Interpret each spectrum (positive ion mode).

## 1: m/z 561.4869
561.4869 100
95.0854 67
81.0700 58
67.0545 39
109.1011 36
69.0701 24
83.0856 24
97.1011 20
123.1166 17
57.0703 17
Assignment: Ion formula C36H65O4+; adduct and structure open. Eluted at 6.7 min.
Fragment ions: 57.0703: C4H9+; 67.0545: C5H7+; 69.0701: C5H9+; 81.0700: C6H9+; 83.0856: C6H11+; 95.0854: C7H11+; 97.1011: C7H13+; 109.1011: C8H13+; 123.1166: C9H15+; 561.4869: C36H65O4+ (precursor)

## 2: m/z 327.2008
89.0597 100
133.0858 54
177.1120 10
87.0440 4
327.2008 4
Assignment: Ion formula C14H31O8+; adduct and structure open. Likely class: Organooxygen compounds. Eluted at 7.3 min.
Fragment ions: 87.0440: C4H7O2+; 89.0597: C4H9O2+; 133.0858: C6H13O3+; 177.1120: C8H17O4+; 327.2008: C14H31O8+ (precursor)

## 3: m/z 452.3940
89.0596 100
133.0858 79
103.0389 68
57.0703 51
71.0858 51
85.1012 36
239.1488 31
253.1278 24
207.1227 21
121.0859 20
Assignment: Likely formula C24H50O6 ([M+NH4]+, ion C24H54NO6+). Eluted at 7.5 min.
Fragment ions: 57.0703: C4H9+; 71.0858: C5H11+; 85.1012: C6H13+; 103.0389: C4H7O3+; 121.0859: C5H13O3+; 207.1227: C9H19O5+; 239.1488: C10H23O6+
Chance of each structure for C24H50O6 [M+NH4]+: 0.49 CCCCCCCCCCCCCCOCCOCCOCCOCCOCCO; 0.51 none of these

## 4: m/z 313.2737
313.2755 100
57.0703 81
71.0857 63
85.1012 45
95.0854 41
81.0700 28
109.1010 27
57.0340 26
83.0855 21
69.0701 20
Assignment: Unassigned. Eluted at 7.7 min.

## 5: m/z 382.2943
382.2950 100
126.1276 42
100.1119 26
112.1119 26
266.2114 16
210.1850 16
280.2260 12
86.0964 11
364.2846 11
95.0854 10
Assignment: Ion formula C22H40NO4+; adduct and structure open. Eluted at 6.4 min.
Fragment ions: 86.0964: C5H12N+; 95.0854: C7H11+; 100.1119: C6H14N+; 112.1119: C7H14N+; 126.1276: C8H16N+; 210.1850: C13H24NO+; 266.2114: C16H28NO2+; 280.2260: C17H30NO2+; 364.2846: C22H38NO3+ loss of H2O; 382.2950: C22H40NO4+ (precursor)

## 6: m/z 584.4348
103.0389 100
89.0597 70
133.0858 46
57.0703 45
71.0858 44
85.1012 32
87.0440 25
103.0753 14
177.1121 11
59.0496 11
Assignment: Likely formula C29H58O10 ([M+NH4]+, ion C29H62NO10+). Likely class: Carboxylic acids and derivatives. Eluted at 7.2 min.
Fragment ions: 57.0703: C4H9+; 59.0496: C3H7O+; 71.0858: C5H11+; 85.1012: C6H13+; 87.0440: C4H7O2+; 89.0597: C4H9O2+; 103.0389: C4H7O3+; 103.0753: C5H11O2+; 133.0858: C6H13O3+; 177.1121: C8H17O4+
Chance of each structure for C29H58O10 [M+NH4]+: 0.50 CCCCCCCCCCCCCOCCOCCOCCOCCOCCOCCOCCOCC(=O)O; 0.50 none of these

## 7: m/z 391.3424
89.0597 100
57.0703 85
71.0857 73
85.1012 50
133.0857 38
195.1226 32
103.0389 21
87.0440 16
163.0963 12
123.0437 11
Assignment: Likely formula C22H46O5 ([M+H]+, ion C22H47O5+). Likely class: Organooxygen compounds. Eluted at 7.5 min.
Fragment ions: 57.0703: C4H9+; 71.0857: C5H11+; 85.1012: C6H13+; 87.0440: C4H7O2+; 103.0389: C4H7O3+; 163.0963: C7H15O4+; 195.1226: C8H19O5+
Chance of each structure for C22H46O5 [M+H]+: 0.46 2-[2-[2-(2-tetradecoxyethoxy)ethoxy]ethoxy]ethanol, CCCCCCCCCCCCCCOCCOCCOCCOCCO; 0.54 none of these

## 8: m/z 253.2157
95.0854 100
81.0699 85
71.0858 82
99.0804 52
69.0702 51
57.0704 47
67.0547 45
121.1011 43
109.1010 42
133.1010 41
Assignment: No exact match. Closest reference: FA 18:3;O ([M+H]+ 295.2268), shifted by -42.0106 (-C2H2O). So [M+H]+ of C16H28O2. The link is tentative. Eluted at 6.4 min.
Fragment ions: 57.0704: C4H9+; 67.0547: C5H7+; 69.0702: C5H9+; 71.0858: C5H11+; 81.0699: C6H9+; 95.0854: C7H11+; 99.0804: C6H11O+; 109.1010: C8H13+; 121.1011: C9H13+; 133.1010: C10H13+

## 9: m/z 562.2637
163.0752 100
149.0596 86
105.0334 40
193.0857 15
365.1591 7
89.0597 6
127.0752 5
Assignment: Likely formula C29H36O10 ([M+NH4]+, ion C29H40NO10+). Likely class: Benzene and substituted derivatives. Eluted at 6.8 min.
Fragment ions: 89.0597: C4H9O2+; 105.0334: C7H5O+; 127.0752: C7H11O2+; 149.0596: C9H9O2+; 163.0752: C10H11O2+; 193.0857: C11H13O3+; 365.1591: C19H25O7+

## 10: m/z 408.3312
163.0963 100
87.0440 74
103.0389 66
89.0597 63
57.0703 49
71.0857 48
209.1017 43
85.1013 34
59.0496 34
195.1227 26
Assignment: Likely formula C21H42O6 ([M+NH4]+, ion C21H46NO6+). Likely class: Carboxylic acids and derivatives. Eluted at 7.4 min.
Fragment ions: 57.0703: C4H9+; 59.0496: C3H7O+; 71.0857: C5H11+; 85.1013: C6H13+; 87.0440: C4H7O2+; 103.0389: C4H7O3+; 163.0963: C7H15O4+; 195.1227: C8H19O5+; 209.1017: C8H17O6+
Chance of each structure for C21H42O6 [M+NH4]+: 0.30 2-[2-[2-(2-tridecoxyethoxy)ethoxy]ethoxy]acetic acid, CCCCCCCCCCCCCOCCOCCOCCOCC(=O)O; 0.70 none of these

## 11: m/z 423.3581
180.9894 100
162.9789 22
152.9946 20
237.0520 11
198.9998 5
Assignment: No confident match or formula. Eluted at 7.3 min.

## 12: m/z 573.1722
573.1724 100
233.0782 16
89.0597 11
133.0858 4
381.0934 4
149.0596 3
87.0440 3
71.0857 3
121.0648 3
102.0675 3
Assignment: Likely formula C30H30O10 ([M+Na]+, ion C30H30NaO10+). Another ion of the same compound would help confirm this. Eluted at 6.5 min.
Fragment ions: 71.0857: C5H11+; 87.0440: C4H7O2+; 89.0597: C4H9O2+; 121.0648: C8H9O+; 133.0858: C6H13O3+; 149.0596: C9H9O2+; 233.0782: C11H14NaO4+; 381.0934: C19H18NaO7+; 573.1724: C30H30NaO10+ (precursor)

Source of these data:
Source given for the study: environmental samples
Acquired on: Q Exactive
Preparation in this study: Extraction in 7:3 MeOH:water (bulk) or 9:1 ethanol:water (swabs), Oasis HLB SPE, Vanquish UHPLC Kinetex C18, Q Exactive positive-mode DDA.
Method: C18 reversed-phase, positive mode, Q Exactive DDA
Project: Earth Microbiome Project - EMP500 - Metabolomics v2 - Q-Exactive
